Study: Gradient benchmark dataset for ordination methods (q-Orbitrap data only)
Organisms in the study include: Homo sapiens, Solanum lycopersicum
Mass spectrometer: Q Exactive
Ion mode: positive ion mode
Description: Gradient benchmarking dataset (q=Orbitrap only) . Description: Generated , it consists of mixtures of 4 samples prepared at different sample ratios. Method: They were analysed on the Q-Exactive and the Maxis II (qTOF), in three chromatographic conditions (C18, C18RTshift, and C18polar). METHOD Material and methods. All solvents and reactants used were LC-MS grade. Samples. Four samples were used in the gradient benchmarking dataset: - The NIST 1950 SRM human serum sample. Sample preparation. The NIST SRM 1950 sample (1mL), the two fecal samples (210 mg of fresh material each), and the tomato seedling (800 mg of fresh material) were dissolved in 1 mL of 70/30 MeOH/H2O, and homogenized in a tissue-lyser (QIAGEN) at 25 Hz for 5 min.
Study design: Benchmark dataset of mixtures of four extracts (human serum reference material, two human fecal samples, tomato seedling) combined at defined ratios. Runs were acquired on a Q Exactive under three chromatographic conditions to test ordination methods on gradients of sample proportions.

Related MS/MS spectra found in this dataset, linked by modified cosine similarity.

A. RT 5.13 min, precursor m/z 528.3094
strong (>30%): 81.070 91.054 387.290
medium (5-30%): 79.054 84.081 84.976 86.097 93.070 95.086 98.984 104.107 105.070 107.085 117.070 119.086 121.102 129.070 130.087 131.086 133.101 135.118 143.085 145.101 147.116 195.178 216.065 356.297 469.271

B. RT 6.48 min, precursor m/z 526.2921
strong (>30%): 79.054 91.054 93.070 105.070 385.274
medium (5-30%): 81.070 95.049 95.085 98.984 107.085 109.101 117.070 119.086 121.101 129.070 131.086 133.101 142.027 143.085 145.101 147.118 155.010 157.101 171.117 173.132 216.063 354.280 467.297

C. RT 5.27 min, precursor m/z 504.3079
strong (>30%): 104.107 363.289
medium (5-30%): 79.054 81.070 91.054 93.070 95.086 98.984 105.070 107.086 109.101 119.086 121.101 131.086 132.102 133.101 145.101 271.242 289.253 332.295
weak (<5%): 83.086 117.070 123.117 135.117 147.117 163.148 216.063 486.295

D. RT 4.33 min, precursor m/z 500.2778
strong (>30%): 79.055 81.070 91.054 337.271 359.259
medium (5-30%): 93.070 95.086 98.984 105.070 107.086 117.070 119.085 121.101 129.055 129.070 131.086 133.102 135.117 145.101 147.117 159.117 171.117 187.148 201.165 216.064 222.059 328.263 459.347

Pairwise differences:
A vs C: delta m/z 24.002, +C2
A vs D: delta m/z 28.032, +C2H4
B vs D: delta m/z 26.014, +C2H2

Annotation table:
A: [M+H]+ of LPE 22:5, C27H46NO7P (rule-based lipid annotation).
C: Level 3: LPE 20:3 | C25H46NO7P | [M+H]+. Double-bond position and branching are not determined.
D: Fragment formulas: 359.259 C23H35O3+, 131.086 C10H11+, 93.070 C7H9+, 91.054 C7H7+, 81.070 C6H9+, 79.055 C6H7+. LPE 20:5, C25H42NO7P, [M+H]+; lysophosphatidylethanolamine by its class-specific fragments. The chain is known only by its carbons and double bonds.
B: Lipid: LPE 22:6 (C27H44NO7P, [M+H]+).
